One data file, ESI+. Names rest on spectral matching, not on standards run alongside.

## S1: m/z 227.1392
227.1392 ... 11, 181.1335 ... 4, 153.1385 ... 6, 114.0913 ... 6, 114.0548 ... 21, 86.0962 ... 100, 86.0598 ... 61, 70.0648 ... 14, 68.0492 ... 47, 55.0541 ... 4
[M+H]+ of C11H18N2O3. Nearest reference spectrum cyclo(L-Leu-L-4-Hyp), CC(C)CC1NC(=O)C2CC(O)CN2C1=O; the fit is partial, so an isomer is as likely. Class: Carboxylic acids and derivatives. RT 0.7 min.
Assigned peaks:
- 68.0492 = C4H6N+
- 70.0648 = C4H8N+
- 86.0598 = C4H8NO+
- 86.0962 = C5H12N+
- 114.0548 = C5H8NO2+
- 114.0913 = C6H12NO+
- 153.1385 = C9H17N2+ (loss of C2H2O3)
- 181.1335 = C10H17N2O+ (loss of CH2O2)
- 227.1392 = C11H19N2O3+ precursor

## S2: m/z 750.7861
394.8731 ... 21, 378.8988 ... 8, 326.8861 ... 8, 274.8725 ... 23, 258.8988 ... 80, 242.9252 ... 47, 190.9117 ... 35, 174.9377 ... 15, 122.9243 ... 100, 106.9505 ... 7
No confident match or formula. RT 0.8 min.

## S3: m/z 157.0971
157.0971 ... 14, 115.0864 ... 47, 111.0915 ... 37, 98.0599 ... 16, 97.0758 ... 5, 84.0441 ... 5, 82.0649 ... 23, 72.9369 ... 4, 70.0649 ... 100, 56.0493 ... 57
Likely formula C7H12N2O2 ([M+H]+, ion C7H13N2O2+). Likely class: Carboxylic acids and derivatives. (p = 0.94). RT 0.9 min.
Assigned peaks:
- 56.0493 = C3H6N+
- 70.0649 = C4H8N+ (loss of C3H5NO2)
- 82.0649 = C5H8N+ (loss of C2H5NO2)
- 84.0441 = C4H6NO+ (loss of C3H7NO)
- 97.0758 = C5H9N2+ (loss of C2H4O2)
- 98.0599 = C5H8NO+ (loss of C2H5NO)
- 111.0915 = C6H11N2+ (loss of CH2O2)
- 115.0864 = C5H11N2O+ (loss of C2H2O)
- 157.0971 = C7H13N2O2+ precursor

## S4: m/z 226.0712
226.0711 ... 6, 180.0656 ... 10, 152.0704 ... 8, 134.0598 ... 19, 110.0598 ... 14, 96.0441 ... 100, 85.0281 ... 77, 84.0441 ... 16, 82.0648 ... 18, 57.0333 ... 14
The ion is C10H12NO5+. (p = 0.99). RT 0.9 min.
Assigned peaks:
- 57.0333 = C3H5O+
- 82.0648 = C5H8N+
- 84.0441 = C4H6NO+
- 85.0281 = C4H5O2+
- 96.0441 = C5H6NO+
- 110.0598 = C6H8NO+
- 134.0598 = C8H8NO+ (loss of C2H4O4)
- 152.0704 = C8H10NO2+ (loss of C2H2O3)
- 180.0656 = C9H10NO3+ (loss of CH2O2)
- 226.0711 = C10H12NO5+ precursor

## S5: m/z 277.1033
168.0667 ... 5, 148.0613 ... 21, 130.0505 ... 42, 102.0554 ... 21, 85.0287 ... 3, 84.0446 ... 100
Neutral formula C10H16N2O7 ([M+H]+); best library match .gamma.-Glutamyl-L-glutamic Acid, SMILES NC(CCC(=O)NC(CCC(=O)O)C(=O)O)C(=O)O. No standard was run, so an isomer is possible. Compound class: Carboxylic acids and derivatives. RT 1.0 min.
Assigned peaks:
- 84.0446 = C4H6NO+
- 85.0287 = C4H5O2+
- 102.0554 = C4H8NO2+ from *CCC(N)C(=O)O
- 130.0505 = C5H8NO3+ from *C(=O)CCC(N)C(=O)O

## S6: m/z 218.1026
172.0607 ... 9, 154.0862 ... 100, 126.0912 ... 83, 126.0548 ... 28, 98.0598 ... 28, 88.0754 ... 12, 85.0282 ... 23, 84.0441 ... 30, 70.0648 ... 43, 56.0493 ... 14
Likely formula C9H15NO5 ([M+H]+, ion C9H16NO5+). Likely class: Carboxylic acids and derivatives. (p = 0.99). RT 1.1 min.
Assigned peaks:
- 56.0493 = C3H6N+
- 70.0648 = C4H8N+
- 84.0441 = C4H6NO+
- 85.0282 = C4H5O2+
- 88.0754 = C4H10NO+
- 98.0598 = C5H8NO+
- 126.0548 = C6H8NO2+ (loss of C3H8O3)
- 126.0912 = C7H12NO+ (loss of C2H4O4)
- 154.0862 = C8H12NO2+ (loss of CH2O2 + H2O)
- 172.0607 = C7H10NO4+ (loss of C2H6O)
Possible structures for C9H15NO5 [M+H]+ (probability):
- 2-morpholin-4-ylpentanedioic acid, O=C(O)CCC(C(=O)O)N1CCOCC1 27%
- none of these 73%

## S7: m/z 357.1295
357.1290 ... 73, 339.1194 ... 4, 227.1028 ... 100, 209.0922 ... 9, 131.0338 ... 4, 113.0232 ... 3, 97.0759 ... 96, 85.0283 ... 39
Ion C15H21N2O8+; neutral C15H20N2O8, RDBE 7; structure open. RT 1.2 min.
Assigned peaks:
- 85.0283 = C4H5O2+
- 97.0759 = C5H9N2+
- 209.0922 = C10H13N2O3+
- 227.1028 = C10H15N2O4+
- 357.1290 = C15H21N2O8+ precursor

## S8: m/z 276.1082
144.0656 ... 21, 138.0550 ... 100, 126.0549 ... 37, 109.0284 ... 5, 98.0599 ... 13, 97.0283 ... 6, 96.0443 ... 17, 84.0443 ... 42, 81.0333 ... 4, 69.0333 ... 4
The ion is C11H18NO7+. Likely class: Organooxygen compounds. (p = 1.00). RT 1.2 min.
Assigned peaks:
- 69.0333 = C4H5O+
- 81.0333 = C5H5O+
- 84.0443 = C4H6NO+
- 96.0443 = C5H6NO+
- 97.0283 = C5H5O2+
- 98.0599 = C5H8NO+
- 109.0284 = C6H5O2+
- 126.0549 = C6H8NO2+
- 138.0550 = C7H8NO2+
- 144.0656 = C6H10NO3+

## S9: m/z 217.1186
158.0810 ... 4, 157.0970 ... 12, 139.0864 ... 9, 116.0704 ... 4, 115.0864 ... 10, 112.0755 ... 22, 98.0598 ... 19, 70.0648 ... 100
Likely formula C9H16N2O4 ([M+H]+, ion C9H17N2O4+). Likely class: Carboxylic acids and derivatives. (p = 0.99). RT 1.2 min.
Assigned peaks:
- 70.0648 = C4H8N+
- 98.0598 = C5H8NO+
- 112.0755 = C6H10NO+
- 115.0864 = C5H11N2O+
- 116.0704 = C5H10NO2+
- 139.0864 = C7H11N2O+ (loss of C2H6O3)
- 157.0970 = C7H13N2O2+ (loss of C2H4O2)
Possible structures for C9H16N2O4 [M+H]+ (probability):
- 2,5-Bis(acetylamino)pentanoic acid, CC(=O)NCCCC(NC(C)=O)C(=O)O 36%
- 5-amino-2-(diacetylamino)pentanoic acid, CC(=O)N(C(C)=O)C(CCCN)C(=O)O 3%
- none of these 61%

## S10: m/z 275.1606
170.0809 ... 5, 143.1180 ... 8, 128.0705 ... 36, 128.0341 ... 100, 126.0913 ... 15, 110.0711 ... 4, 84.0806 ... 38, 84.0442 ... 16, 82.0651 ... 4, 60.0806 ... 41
The ion is C12H23N2O5+. Likely class: Carboxylic acids and derivatives. (p = 0.93). RT 1.3 min.
Assigned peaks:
- 60.0806 = C3H10N+
- 84.0442 = C4H6NO+
- 84.0806 = C5H10N+
- 126.0913 = C7H12NO+
- 128.0341 = C5H6NO3+
- 128.0705 = C6H10NO2+
- 143.1180 = C7H15N2O+
- 170.0809 = C8H12NO3+

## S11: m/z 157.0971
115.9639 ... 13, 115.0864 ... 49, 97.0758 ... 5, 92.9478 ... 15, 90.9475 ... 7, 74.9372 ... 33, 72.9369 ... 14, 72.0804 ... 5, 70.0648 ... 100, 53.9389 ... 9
Likely formula C7H12N2O2 ([M+H]+, ion C7H13N2O2+). (p = 0.91). RT 1.3 min.
Assigned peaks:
- 70.0648 = C4H8N+ (loss of C3H5NO2)
- 72.0804 = C4H10N+ (loss of C3H3NO2)
- 97.0758 = C5H9N2+ (loss of C2H4O2)
- 115.0864 = C5H11N2O+ (loss of C2H2O)

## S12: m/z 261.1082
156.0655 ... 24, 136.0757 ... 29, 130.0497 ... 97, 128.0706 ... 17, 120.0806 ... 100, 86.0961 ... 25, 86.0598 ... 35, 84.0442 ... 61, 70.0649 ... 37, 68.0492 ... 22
Likely formula C10H16N2O6 ([M+H]+, ion C10H17N2O6+). Likely class: Carboxylic acids and derivatives. (p = 1.00). RT 1.3 min.
Assigned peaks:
- 68.0492 = C4H6N+
- 70.0649 = C4H8N+
- 84.0442 = C4H6NO+
- 86.0598 = C4H8NO+
- 86.0961 = C5H12N+
- 120.0806 = C8H10N+
- 128.0706 = C6H10NO2+
- 130.0497 = C5H8NO3+
- 136.0757 = C8H10NO+
- 156.0655 = C7H10NO3+

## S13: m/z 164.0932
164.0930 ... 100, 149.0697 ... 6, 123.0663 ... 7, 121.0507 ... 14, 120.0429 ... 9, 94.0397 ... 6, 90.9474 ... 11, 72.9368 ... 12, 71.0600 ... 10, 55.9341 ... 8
The ion is C7H10N5+. (p = 1.00). RT 1.3 min.
Assigned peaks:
- 71.0600 = C3H7N2+ (loss of C4H3N3)
- 94.0397 = C4H4N3+ (loss of C3H6N2)
- 120.0429 = C5H4N4+•
- 121.0507 = C5H5N4+ (loss of C2H5N)
- 123.0663 = C5H7N4+ (loss of C2H3N)
- 149.0697 = C6H7N5+•
- 164.0930 = C7H10N5+ precursor

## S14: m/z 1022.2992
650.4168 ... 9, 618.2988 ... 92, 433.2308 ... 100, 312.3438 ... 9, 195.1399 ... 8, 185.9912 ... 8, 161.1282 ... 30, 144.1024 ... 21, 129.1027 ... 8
Not annotated. RT 1.4 min.

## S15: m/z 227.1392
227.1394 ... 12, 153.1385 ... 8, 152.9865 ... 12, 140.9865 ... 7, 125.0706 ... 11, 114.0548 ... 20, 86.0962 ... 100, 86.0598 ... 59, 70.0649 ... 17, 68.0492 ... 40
[M+H]+ of C11H18N2O3. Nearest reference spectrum cyclo(L-Leu-L-4-Hyp), CC(C)CC1NC(=O)C2CC(O)CN2C1=O; the fit is partial, so an isomer is as likely. Class: Organic acids and derivatives / Carboxylic acids and derivatives. RT 1.4 min.
Assigned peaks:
- 68.0492 = C4H6N+
- 70.0649 = C4H8N+
- 86.0598 = C4H8NO+
- 86.0962 = C5H12N+
- 114.0548 = C5H8NO2+
- 153.1385 = C9H17N2+ (loss of C2H2O3)
- 227.1394 = C11H19N2O3+ precursor

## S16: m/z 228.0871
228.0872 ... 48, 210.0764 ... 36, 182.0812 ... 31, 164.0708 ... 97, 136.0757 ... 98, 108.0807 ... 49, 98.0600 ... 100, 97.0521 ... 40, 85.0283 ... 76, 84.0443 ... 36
The ion is C10H14NO5+. Likely class: Carboxylic acids and derivatives. (p = 1.00). RT 1.5 min.
Assigned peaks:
- 84.0443 = C4H6NO+
- 85.0283 = C4H5O2+
- 98.0600 = C5H8NO+
- 108.0807 = C7H10N+
- 136.0757 = C8H10NO+ (loss of C2H4O4)
- 164.0708 = C9H10NO2+ (loss of CH2O2 + H2O)
- 182.0812 = C9H12NO3+ (loss of CH2O2)
- 210.0764 = C10H12NO4+ (loss of H2O)
- 228.0872 = C10H14NO5+ precursor

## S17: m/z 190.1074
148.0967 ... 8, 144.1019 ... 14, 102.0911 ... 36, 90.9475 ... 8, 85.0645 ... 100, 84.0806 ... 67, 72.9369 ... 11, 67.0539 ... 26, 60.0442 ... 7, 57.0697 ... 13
The ion is C8H16NO4+. (p = 1.00). RT 1.5 min.
Assigned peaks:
- 57.0697 = C4H9+
- 60.0442 = C2H6NO+
- 67.0539 = C5H7+
- 84.0806 = C5H10N+
- 85.0645 = C5H9O+
- 102.0911 = C5H12NO+ (loss of C3H4O3)
- 144.1019 = C7H14NO2+ (loss of CH2O2)
- 148.0967 = C6H14NO3+ (loss of C2H2O)

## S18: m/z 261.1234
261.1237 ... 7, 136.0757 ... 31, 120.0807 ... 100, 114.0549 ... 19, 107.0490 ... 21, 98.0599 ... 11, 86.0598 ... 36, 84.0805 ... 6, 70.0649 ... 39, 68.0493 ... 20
Likely formula C14H16N2O3 ([M+H]+, ion C14H17N2O3+). Likely class: Carboxylic acids and derivatives. (p = 0.93). RT 1.6 min.
Assigned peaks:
- 68.0493 = C4H6N+
- 70.0649 = C4H8N+
- 84.0805 = C5H10N+
- 86.0598 = C4H8NO+
- 98.0599 = C5H8NO+
- 107.0490 = C7H7O+
- 114.0549 = C5H8NO2+
- 120.0807 = C8H10N+
- 136.0757 = C8H10NO+
- 261.1237 = C14H17N2O3+ precursor
Possible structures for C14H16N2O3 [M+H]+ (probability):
- cyclo(Phe-4-Hyp), O=C1C(Cc2ccccc2)N=C(O)C2CC(O)CN12 30%
- cyclo(tyrosyl-prolyl), O=C1NC(Cc2ccc(O)cc2)C(=O)N2CCCC12 27%
- cyclo(-L-Phe-D-6-Hyp), O=C1C(Cc2ccccc2)N=C(O)C2(O)CCCN12 9%
- O=C1NC(Cc2ccccc2)C(=O)N2CCC(O)C12 3%
- none of these 31%

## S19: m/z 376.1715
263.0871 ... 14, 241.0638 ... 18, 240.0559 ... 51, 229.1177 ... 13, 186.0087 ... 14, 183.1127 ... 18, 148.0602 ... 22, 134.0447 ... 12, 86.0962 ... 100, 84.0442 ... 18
Likely formula C15H25N3O8 ([M+H]+, ion C15H26N3O8+). Likely class: Polypeptides. (p = 0.98). RT 1.6 min.
Assigned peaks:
- 84.0442 = C4H6NO+
- 86.0962 = C5H12N+
- 134.0447 = C4H8NO4+
- 148.0602 = C5H10NO4+
- 183.1127 = C9H15N2O2+
- 229.1177 = C10H17N2O4+
- 263.0871 = C9H15N2O7+
Possible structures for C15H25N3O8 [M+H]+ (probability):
- Leu-Glu-Asp, CC(C)CC(N)C(=O)NC(CCC(=O)O)C(=O)NC(CC(=O)O)C(=O)O 43%
- Ile-Glu-Asp, CCC(C)C(N)C(=O)NC(CCC(=O)O)C(=O)NC(CC(=O)O)C(=O)O 3%
- none of these 54%

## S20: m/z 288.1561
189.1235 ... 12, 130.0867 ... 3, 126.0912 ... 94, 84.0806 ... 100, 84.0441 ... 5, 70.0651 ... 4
Likely formula C12H21N3O5 ([M+H]+, ion C12H22N3O5+). Likely class: Carboxylic acids and derivatives. (p = 1.00). RT 1.6 min.
Assigned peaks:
- 84.0441 = C4H6NO+
- 84.0806 = C5H10N+
- 126.0912 = C7H12NO+
- 189.1235 = C8H17N2O3+ (loss of C4H5NO2)
Possible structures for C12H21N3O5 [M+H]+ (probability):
- CC(=O)NCCCCC(NC(=O)CNC(C)=O)C(=O)O (in silico) 18%
- none of these 82%

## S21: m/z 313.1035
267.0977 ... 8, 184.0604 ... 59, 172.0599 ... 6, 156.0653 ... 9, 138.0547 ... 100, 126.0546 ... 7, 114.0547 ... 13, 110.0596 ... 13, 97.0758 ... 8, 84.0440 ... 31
The ion is C13H17N2O7+. Likely class: Carboxylic acids and derivatives. (p = 0.99). RT 1.6 min.
Assigned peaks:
- 84.0440 = C4H6NO+
- 97.0758 = C5H9N2+
- 110.0596 = C6H8NO+
- 114.0547 = C5H8NO2+
- 126.0546 = C6H8NO2+
- 138.0547 = C7H8NO2+
- 156.0653 = C7H10NO3+
- 172.0599 = C7H10NO4+
- 184.0604 = C8H10NO4+
- 267.0977 = C12H15N2O5+ (loss of CH2O2)

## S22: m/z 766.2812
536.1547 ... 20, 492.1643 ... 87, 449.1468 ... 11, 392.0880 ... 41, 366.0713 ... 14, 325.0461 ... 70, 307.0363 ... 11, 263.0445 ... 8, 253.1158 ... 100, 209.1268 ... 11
No confident match or formula. RT 1.7 min.

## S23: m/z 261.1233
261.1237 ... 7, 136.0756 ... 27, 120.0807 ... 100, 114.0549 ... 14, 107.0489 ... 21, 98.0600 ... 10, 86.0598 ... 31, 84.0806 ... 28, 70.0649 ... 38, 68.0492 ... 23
The ion is C14H17N2O3+. Likely class: Carboxylic acids and derivatives. (p = 1.00). RT 1.8 min.
Assigned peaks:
- 68.0492 = C4H6N+
- 70.0649 = C4H8N+
- 84.0806 = C5H10N+
- 86.0598 = C4H8NO+
- 98.0600 = C5H8NO+
- 107.0489 = C7H7O+
- 114.0549 = C5H8NO2+
- 120.0807 = C8H10N+
- 136.0756 = C8H10NO+
- 261.1237 = C14H17N2O3+ precursor

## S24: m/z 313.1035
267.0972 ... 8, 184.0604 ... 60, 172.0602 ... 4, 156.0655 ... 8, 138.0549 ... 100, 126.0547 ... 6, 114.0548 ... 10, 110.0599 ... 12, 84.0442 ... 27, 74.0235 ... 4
The ion is C13H17N2O7+. Likely class: Carboxylic acids and derivatives. (p = 0.99). RT 1.8 min.
Assigned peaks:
- 74.0235 = C2H4NO2+
- 84.0442 = C4H6NO+
- 110.0599 = C6H8NO+
- 114.0548 = C5H8NO2+
- 126.0547 = C6H8NO2+
- 138.0549 = C7H8NO2+
- 156.0655 = C7H10NO3+
- 172.0602 = C7H10NO4+
- 184.0604 = C8H10NO4+
- 267.0972 = C12H15N2O5+ (loss of CH2O2)

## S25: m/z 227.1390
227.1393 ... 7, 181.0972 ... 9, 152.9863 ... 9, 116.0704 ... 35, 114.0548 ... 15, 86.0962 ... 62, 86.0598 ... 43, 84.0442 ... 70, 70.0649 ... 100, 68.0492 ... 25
Likely formula C11H18N2O3 ([M+H]+, ion C11H19N2O3+). Likely class: Carboxylic acids and derivatives. (p = 0.96). RT 1.8 min.
Assigned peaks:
- 68.0492 = C4H6N+
- 70.0649 = C4H8N+
- 84.0442 = C4H6NO+
- 86.0598 = C4H8NO+
- 86.0962 = C5H12N+
- 114.0548 = C5H8NO2+
- 116.0704 = C5H10NO2+
- 181.0972 = C9H13N2O2+ (loss of C2H6O)
- 227.1393 = C11H19N2O3+ precursor
Possible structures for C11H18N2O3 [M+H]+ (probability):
- CC(C)CC1NC(=O)C2C(O)CCN2C1=O 9%
- cyclo(2-Hydroxy-Pro-Leu), CC(C)CC1NC(=O)C2(O)CCCN2C1=O 7%
- none of these 84%

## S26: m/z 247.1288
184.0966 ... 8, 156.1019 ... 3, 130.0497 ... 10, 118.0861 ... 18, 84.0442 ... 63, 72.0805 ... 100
The ion is C10H19N2O5+. Likely class: Carboxylic acids and derivatives. (p = 1.00). RT 1.8 min.
Assigned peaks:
- 72.0805 = C4H10N+
- 84.0442 = C4H6NO+
- 118.0861 = C5H12NO2+
- 130.0497 = C5H8NO3+
- 184.0966 = C9H14NO3+ (loss of CH5NO2)

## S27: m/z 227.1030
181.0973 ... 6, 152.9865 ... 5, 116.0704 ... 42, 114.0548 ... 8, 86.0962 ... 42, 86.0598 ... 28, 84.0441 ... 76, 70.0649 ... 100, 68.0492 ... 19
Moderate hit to PyroGlu-Pro, O=C1CCC(C(=O)N2CCCC2C(=O)O)N1; C10H14N2O4 as [M+H]+. The formula is firmer than the structure. Belongs to Organic acids and derivatives > Carboxylic acids and derivatives. RT 1.8 min.
Assigned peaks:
- 70.0649 = C4H8N+
- 84.0441 = C4H6NO+
- 86.0598 = C4H8NO+
- 86.0962 = C5H12N+
- 116.0704 = C5H10NO2+
- 181.0973 = C9H13N2O2+ (loss of CH2O2)

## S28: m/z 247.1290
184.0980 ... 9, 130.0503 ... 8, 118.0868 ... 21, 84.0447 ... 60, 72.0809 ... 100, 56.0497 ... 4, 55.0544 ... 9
The ion is C10H19N2O5+. Likely class: Carboxylic acids and derivatives. (p = 1.00). RT 1.9 min.
Assigned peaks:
- 55.0544 = C4H7+
- 72.0809 = C4H10N+
- 84.0447 = C4H6NO+
- 118.0868 = C5H12NO2+
- 130.0503 = C5H8NO3+

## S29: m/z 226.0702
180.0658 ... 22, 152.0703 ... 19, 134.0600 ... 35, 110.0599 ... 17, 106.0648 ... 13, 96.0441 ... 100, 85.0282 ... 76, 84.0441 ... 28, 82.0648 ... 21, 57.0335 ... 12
The ion is C10H12NO5+. (p = 0.99). RT 1.9 min.
Assigned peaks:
- 57.0335 = C3H5O+
- 82.0648 = C5H8N+
- 84.0441 = C4H6NO+
- 85.0282 = C4H5O2+
- 96.0441 = C5H6NO+
- 106.0648 = C7H8N+
- 110.0599 = C6H8NO+
- 134.0600 = C8H8NO+ (loss of C2H4O4)
- 152.0703 = C8H10NO2+ (loss of C2H2O3)
- 180.0658 = C9H10NO3+ (loss of CH2O2)

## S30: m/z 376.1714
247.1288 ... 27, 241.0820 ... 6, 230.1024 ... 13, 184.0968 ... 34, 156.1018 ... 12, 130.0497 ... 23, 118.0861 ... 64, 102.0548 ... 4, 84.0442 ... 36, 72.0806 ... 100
The ion is C15H26N3O8+. Likely class: Carboxylic acids and derivatives. (p = 0.99). RT 2.0 min.
Assigned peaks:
- 72.0806 = C4H10N+
- 84.0442 = C4H6NO+
- 118.0861 = C5H12NO2+
- 130.0497 = C5H8NO3+
- 156.1018 = C8H14NO2+
- 184.0968 = C9H14NO3+
- 230.1024 = C10H16NO5+
- 241.0820 = C10H13N2O5+
- 247.1288 = C10H19N2O5+

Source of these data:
Source: Amycolatopsis japonicum
MS platform: Orbitrap ID-X
Preparation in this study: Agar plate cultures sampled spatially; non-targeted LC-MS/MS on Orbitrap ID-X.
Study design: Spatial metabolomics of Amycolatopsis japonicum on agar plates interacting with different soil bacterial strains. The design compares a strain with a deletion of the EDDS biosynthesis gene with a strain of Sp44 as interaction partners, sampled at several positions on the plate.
Setting: agar plate
Genotype: EDDS gene deletion mutant
Title: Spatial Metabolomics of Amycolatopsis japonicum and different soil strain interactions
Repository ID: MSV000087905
